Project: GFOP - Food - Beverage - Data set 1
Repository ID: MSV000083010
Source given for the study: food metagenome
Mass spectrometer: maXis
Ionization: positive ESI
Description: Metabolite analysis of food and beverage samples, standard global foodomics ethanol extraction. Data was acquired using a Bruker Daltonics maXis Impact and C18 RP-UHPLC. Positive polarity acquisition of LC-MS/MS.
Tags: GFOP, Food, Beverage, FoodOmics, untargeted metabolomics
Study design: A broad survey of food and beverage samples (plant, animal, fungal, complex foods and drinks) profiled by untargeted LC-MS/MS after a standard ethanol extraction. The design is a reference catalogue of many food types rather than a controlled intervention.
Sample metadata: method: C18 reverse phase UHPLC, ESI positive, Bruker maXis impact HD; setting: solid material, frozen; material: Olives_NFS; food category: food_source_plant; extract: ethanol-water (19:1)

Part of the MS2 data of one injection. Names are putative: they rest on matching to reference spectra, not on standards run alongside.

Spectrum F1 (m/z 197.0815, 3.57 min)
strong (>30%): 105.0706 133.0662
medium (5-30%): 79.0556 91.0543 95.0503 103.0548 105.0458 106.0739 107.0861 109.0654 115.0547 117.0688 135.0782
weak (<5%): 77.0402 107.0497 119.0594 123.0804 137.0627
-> The ion is C10H13O4+. Estimated probability 1.00.
Peak formulas, by exact mass: m/z 133.0662 C9H9O+ | m/z 123.0804 C8H11O+ | m/z 115.0547 C9H7+ | m/z 109.0654 C7H9O+ | m/z 107.0861 C8H11+ | m/z 107.0497 C7H7O+ | m/z 105.0706 C8H9+ | m/z 103.0548 C8H7+ | m/z 95.0503 C6H7O+ | m/z 91.0543 C7H7+ | m/z 79.0556 C6H7+

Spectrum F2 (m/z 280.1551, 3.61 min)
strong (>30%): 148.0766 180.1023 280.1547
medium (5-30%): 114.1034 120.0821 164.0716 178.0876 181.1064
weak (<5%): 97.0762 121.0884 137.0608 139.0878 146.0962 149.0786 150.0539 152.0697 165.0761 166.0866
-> The ion is C15H22NO4+. Estimated probability 0.99.
Peak formulas, by exact mass: m/z 280.1547 precursor | m/z 180.1023 C10H14NO2+ | m/z 178.0876 C10H12NO2+ | m/z 164.0716 C9H10NO2+ | m/z 148.0766 C9H10NO+ | m/z 120.0821 C8H10N+

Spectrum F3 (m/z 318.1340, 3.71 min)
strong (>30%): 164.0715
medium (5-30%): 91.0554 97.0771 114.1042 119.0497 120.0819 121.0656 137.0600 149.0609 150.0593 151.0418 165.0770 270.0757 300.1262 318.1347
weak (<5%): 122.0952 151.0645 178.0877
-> Best ion formula, uncertain: C17H20NO5+. Estimated probability 0.72.
Peak formulas, by exact mass: m/z 318.1347 precursor | m/z 300.1262 C17H18NO4+ | m/z 178.0877 C10H12NO2+ | m/z 164.0715 C9H10NO2+ | m/z 149.0609 C9H9O2+ | m/z 121.0656 C8H9O+ | m/z 120.0819 C8H10N+ | m/z 119.0497 C8H7O+ | m/z 91.0554 C7H7+

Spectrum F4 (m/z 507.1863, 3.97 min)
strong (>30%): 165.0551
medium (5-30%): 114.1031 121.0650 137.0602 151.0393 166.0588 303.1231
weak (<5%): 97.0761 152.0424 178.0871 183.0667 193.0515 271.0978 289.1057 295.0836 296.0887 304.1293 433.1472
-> The ion is C25H31O11+. Estimated probability 1.00.
Peak formulas, by exact mass: m/z 303.1231 C17H19O5+ | m/z 295.0836 C14H15O7+ | m/z 165.0551 C9H9O3+ | m/z 151.0393 C8H7O3+ | m/z 121.0650 C8H9O+

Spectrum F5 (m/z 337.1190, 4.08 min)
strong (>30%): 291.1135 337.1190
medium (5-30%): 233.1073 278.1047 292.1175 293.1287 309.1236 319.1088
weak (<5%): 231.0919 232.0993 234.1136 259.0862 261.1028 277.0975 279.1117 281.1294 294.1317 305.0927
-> C19H17N2O4+; most likely C19H16N2O4 as [M+H]+. No structure assigned. Estimated probability 0.96.
Peak formulas, by exact mass: m/z 337.1190 precursor | m/z 319.1088 C19H15N2O3+ | m/z 309.1236 C18H17N2O3+ | m/z 305.0927 C18H13N2O3+ | m/z 293.1287 C18H17N2O2+ | m/z 291.1135 C18H15N2O2+ | m/z 281.1294 C17H17N2O2+ | m/z 277.0975 C17H13N2O2+ | m/z 261.1028 C17H13N2O+ | m/z 232.0993 C13H14NO3+ | m/z 231.0919 C16H11N2+

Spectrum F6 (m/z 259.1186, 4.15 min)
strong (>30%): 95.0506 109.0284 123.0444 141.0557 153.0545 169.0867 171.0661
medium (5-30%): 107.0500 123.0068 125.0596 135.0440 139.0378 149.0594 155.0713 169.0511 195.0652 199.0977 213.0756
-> The ion is C12H19O6+. Estimated probability 0.95.
Peak formulas, by exact mass: m/z 199.0977 C10H15O4+ | m/z 171.0661 C8H11O4+ | m/z 169.0867 C9H13O3+ | m/z 169.0511 C8H9O4+ | m/z 155.0713 C8H11O3+ | m/z 141.0557 C7H9O3+ | m/z 135.0440 C8H7O2+ | m/z 125.0596 C7H9O2+ | m/z 123.0444 C7H7O2+ | m/z 109.0284 C6H5O2+ | m/z 107.0500 C7H7O+ | m/z 95.0506 C6H7O+

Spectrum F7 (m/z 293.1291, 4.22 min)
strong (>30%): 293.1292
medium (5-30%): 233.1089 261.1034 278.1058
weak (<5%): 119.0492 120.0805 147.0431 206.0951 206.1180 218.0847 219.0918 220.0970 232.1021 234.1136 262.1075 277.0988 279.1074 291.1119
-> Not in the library, but it fragments like 9-Methoxyellipticine (COc1ccc2[nH]c3c(C)c4ccncc4c(C)c3c2c1) offset by +15.9949 = +O. 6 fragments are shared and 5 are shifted. Ion C18H17N2O2+, neutral C18H16N2O2. The link is tentative.
Peak formulas, by exact mass: m/z 293.1292 precursor | m/z 278.1058 C17H14N2O2+• | m/z 277.0988 C17H13N2O2+ | m/z 261.1034 C17H13N2O+ | m/z 233.1089 C16H13N2+ | m/z 219.0918 C15H11N2+ | m/z 218.0847 C15H10N2+•

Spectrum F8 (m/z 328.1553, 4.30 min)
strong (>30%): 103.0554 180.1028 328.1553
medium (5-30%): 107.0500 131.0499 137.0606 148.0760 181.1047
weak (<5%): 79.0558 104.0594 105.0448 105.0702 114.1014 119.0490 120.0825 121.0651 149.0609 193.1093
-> The ion is C19H22NO4+. Estimated probability 1.00.
Peak formulas, by exact mass: m/z 328.1553 precursor | m/z 180.1028 C10H14NO2+ | m/z 148.0760 C9H10NO+ | m/z 131.0499 C9H7O+ | m/z 107.0500 C7H7O+ | m/z 103.0554 C8H7+

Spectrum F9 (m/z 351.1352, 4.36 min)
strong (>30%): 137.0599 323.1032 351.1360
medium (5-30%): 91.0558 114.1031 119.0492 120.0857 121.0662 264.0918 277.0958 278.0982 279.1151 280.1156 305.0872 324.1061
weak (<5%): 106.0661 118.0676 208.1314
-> C20H19N2O4+; most likely C20H18N2O4 as [M+H]+. No structure assigned. Estimated probability 0.92.
Peak formulas, by exact mass: m/z 351.1360 precursor | m/z 323.1032 C18H15N2O4+ | m/z 279.1151 C17H15N2O2+ | m/z 121.0662 C8H9O+ | m/z 119.0492 C8H7O+ | m/z 106.0661 C7H8N+

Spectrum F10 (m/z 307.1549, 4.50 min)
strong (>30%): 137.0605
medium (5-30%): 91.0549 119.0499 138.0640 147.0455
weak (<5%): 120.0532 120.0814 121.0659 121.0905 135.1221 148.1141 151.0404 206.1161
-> C17H23O5+; most likely C17H22O5 as [M+H]+. No structure assigned. Likely class: Phenols. Estimated probability 0.82.
Peak formulas, by exact mass: m/z 147.0455 C9H7O2+ | m/z 119.0499 C8H7O+ | m/z 91.0549 C7H7+

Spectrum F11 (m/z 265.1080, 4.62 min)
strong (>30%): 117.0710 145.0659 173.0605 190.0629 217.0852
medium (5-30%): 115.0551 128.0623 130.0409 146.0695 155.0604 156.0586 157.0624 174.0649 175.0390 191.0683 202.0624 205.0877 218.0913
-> The ion is C14H17O5+. Estimated probability 0.97.
Peak formulas, by exact mass: m/z 205.0877 C12H13O3+ | m/z 190.0629 C11H10O3+• | m/z 175.0390 C10H7O3+ | m/z 173.0605 C11H9O2+ | m/z 156.0586 C11H8O+• | m/z 145.0659 C10H9O+ | m/z 117.0710 C9H9+ | m/z 115.0551 C9H7+
Structure candidates, most likely first: COC(=O)C=CC=Cc1cc(OC)c(O)c(OC)c1 as [M+H]+, p=6% | COc1cc(C2OCC3C(O)OCC23)cc(OC)c1O as [M+H-H2O]+, p=5% | something else, p=89%

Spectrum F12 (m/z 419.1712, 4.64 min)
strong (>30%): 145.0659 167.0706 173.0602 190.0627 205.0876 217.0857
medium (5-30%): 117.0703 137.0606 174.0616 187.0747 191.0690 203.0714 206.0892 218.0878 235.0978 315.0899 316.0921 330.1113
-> syringaresinol, COc1cc(C2OCC3C(c4cc(OC)c(O)c(OC)c4)OCC23)cc(OC)c1O or a close isomer (C22H26O8, [M+H]+). Likely class: Furanoid lignans. Estimated probability 0.91.
Peak formulas, by exact mass: m/z 330.1113 C18H18O6+• | m/z 235.0978 C13H15O4+ | m/z 205.0876 C12H13O3+ | m/z 203.0714 C12H11O3+ | m/z 190.0627 C11H10O3+• | m/z 173.0602 C11H9O2+ | m/z 167.0706 C9H11O3+ | m/z 145.0659 C10H9O+ | m/z 117.0703 C9H9+
Structure candidates for C22H26O8 [M+H]+, most likely first: syringaresinol, COc1cc(C2OCC3C(c4cc(OC)c(O)c(OC)c4)OCC23)cc(OC)c1O, p=43% | COc1cc(O)cc(OC)c1C1OCC2C(c3c(OC)cc(O)cc3OC)OCC12, p=5% | something else, p=52%

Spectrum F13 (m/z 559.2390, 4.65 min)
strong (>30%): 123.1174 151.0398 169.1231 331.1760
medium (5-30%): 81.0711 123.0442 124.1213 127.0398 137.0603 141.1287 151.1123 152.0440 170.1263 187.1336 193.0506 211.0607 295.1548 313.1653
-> C26H39O13+; most likely C26H38O13 as [M+H]+. No structure assigned. Estimated probability 0.94.
Peak formulas, by exact mass: m/z 331.1760 C16H27O7+ | m/z 313.1653 C16H25O6+ | m/z 295.1548 C16H23O5+ | m/z 211.0607 C10H11O5+ | m/z 193.0506 C10H9O4+ | m/z 187.1336 C10H19O3+ | m/z 169.1231 C10H17O2+ | m/z 151.1123 C10H15O+ | m/z 151.0398 C8H7O3+ | m/z 141.1287 C9H17O+ | m/z 127.0398 C6H7O3+ | m/z 123.1174 C9H15+ | m/z 123.0442 C7H7O2+ | m/z 81.0711 C6H9+

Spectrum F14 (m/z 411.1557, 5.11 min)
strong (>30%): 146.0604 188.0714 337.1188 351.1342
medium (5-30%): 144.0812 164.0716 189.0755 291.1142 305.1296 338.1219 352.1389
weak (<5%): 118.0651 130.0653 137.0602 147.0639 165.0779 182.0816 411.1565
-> The ion is C22H23N2O6+. Estimated probability 0.95.
Peak formulas, by exact mass: m/z 411.1565 precursor | m/z 351.1342 C20H19N2O4+ | m/z 337.1188 C19H17N2O4+ | m/z 305.1296 C19H17N2O2+ | m/z 291.1142 C18H15N2O2+ | m/z 188.0714 C11H10NO2+ | m/z 164.0716 C9H10NO2+ | m/z 146.0604 C9H8NO+ | m/z 144.0812 C10H10N+ | m/z 118.0651 C8H8N+

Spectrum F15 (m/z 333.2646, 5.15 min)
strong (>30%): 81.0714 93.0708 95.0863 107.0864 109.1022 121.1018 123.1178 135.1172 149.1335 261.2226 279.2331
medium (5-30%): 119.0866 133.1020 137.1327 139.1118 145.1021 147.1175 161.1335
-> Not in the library, but it fragments like 8-hydroxy-8-(3-octyloxiran-2-yl)octanoic acid (CCCCCCCCC1OC1C(O)CCCCCCC(=O)O) offset by +18.0106 = +H2O. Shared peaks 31, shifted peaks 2. That gives C18H37O5+. The scaffold is a hypothesis.
Peak formulas, by exact mass: m/z 279.2331 C18H31O2+ | m/z 261.2226 C18H29O+ | m/z 161.1335 C12H17+ | m/z 149.1335 C11H17+ | m/z 147.1175 C11H15+ | m/z 139.1118 C9H15O+ | m/z 137.1327 C10H17+ | m/z 135.1172 C10H15+ | m/z 123.1178 C9H15+ | m/z 121.1018 C9H13+ | m/z 119.0866 C9H11+ | m/z 109.1022 C8H13+ | m/z 107.0864 C8H11+ | m/z 95.0863 C7H11+ | m/z 93.0708 C7H9+

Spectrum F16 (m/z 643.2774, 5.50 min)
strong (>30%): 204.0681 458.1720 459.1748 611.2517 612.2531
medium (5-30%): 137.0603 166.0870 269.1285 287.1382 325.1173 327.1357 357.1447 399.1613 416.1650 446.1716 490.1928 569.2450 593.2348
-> [M+H]+ of C35H38N4O8. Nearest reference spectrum Ep-PxB-6, C=CC1=C(C)C(=Cc2[nH]c(C3c4[nH]c(Cc5[nH]c(C=O)c(C)c5CCO)c(C)c4C(=O)C3C(=O)OC)c(CCC(=O)O)c2C)NC1=O; the fit is partial, so an isomer is as likely.
Peak formulas, by exact mass: m/z 611.2517 C34H35N4O7+ | m/z 490.1928 C31H26N2O4+• | m/z 458.1720 C26H24N3O5+ | m/z 399.1613 C26H23O4+ | m/z 327.1357 C18H19N2O4+ | m/z 287.1382 C13H21NO6+• | m/z 269.1285 C13H19NO5+• | m/z 166.0870 C9H12NO2+

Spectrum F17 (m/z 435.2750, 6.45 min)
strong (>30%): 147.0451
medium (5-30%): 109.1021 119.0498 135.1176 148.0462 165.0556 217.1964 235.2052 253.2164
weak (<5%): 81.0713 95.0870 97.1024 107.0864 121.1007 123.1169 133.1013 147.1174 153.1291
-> C25H39O6+; most likely C25H38O6 as [M+H]+. No structure assigned. Estimated probability 0.99.
Peak formulas, by exact mass: m/z 253.2164 C16H29O2+ | m/z 217.1964 C16H25+ | m/z 165.0556 C9H9O3+ | m/z 147.1174 C11H15+ | m/z 147.0451 C9H7O2+ | m/z 135.1176 C10H15+ | m/z 119.0498 C8H7O+ | m/z 109.1021 C8H13+ | m/z 95.0870 C7H11+

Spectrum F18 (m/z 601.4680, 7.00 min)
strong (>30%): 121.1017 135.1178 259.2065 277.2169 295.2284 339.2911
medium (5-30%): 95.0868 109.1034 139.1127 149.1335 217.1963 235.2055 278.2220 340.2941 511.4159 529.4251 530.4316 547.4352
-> C34H65O8+; most likely C34H64O8 as [M+H]+. No structure assigned. Estimated probability 0.91.
Peak formulas, by exact mass: m/z 511.4159 C34H55O3+ | m/z 339.2911 C21H39O3+ | m/z 295.2284 C18H31O3+ | m/z 277.2169 C18H29O2+ | m/z 259.2065 C18H27O+ | m/z 217.1963 C16H25+ | m/z 149.1335 C11H17+ | m/z 139.1127 C9H15O+ | m/z 135.1178 C10H15+ | m/z 121.1017 C9H13+ | m/z 95.0868 C7H11+

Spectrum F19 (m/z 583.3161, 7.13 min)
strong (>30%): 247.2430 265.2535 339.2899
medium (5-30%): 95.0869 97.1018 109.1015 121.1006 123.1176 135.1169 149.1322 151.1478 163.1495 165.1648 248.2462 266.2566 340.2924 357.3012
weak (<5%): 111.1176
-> C27H51O11S+; most likely C27H50O11S as [M+H]+. No structure assigned. Likely class: Glycerolipids. Estimated probability 0.93.
Peak formulas, by exact mass: m/z 357.3012 C21H41O4+ | m/z 339.2899 C21H39O3+ | m/z 265.2535 C18H33O+ | m/z 247.2430 C18H31+ | m/z 165.1648 C12H21+ | m/z 163.1495 C12H19+ | m/z 135.1169 C10H15+ | m/z 123.1176 C9H15+ | m/z 111.1176 C8H15+ | m/z 109.1015 C8H13+ | m/z 97.1018 C7H13+ | m/z 95.0869 C7H11+

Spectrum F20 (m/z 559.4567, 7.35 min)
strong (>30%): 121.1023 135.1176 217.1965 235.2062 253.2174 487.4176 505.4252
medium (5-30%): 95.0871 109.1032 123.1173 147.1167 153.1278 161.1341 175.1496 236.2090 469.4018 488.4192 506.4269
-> C32H63O7+; most likely C32H62O7 as [M+H]+. No structure assigned. Estimated probability 0.95.
Peak formulas, by exact mass: m/z 487.4176 C32H55O3+ | m/z 253.2174 C16H29O2+ | m/z 235.2062 C16H27O+ | m/z 217.1965 C16H25+ | m/z 175.1496 C13H19+ | m/z 161.1341 C12H17+ | m/z 153.1278 C10H17O+ | m/z 147.1167 C11H15+ | m/z 135.1176 C10H15+ | m/z 123.1173 C9H15+ | m/z 121.1023 C9H13+
Structure candidates for C32H62O7 [M+H]+, most likely first: O=C(O)CCCCCCCCC(O)CCCCCCOC(=O)CCCCCCCCC(O)CCCCCCO, p=17% | O=C(O)CCCCCCCCC(CCCCCCO)OC(=O)CCCCCCCCC(O)CCCCCCO, p=6% | something else, p=77%

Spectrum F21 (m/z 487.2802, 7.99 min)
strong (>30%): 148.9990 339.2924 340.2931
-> C23H45NaO7P+; most likely C23H45O7P as [M+Na]+. No structure assigned. Likely class: Glycerophospholipids. Estimated probability 0.96.
Peak formulas, by exact mass: m/z 339.2924 C21H39O3+ | m/z 148.9990 C2H7NaO4P+
Structure candidates for C23H45O7P [M+Na]+, most likely first: CCCCCCCCC=CCCCCCCCC(=O)OCC(O)COP(=O)(O)OCC, p=45% | CCCCCCCCC=CCCCCCCCC(=O)OCC(O)COP(=O)(OC)OC, p=25% | something else, p=30%
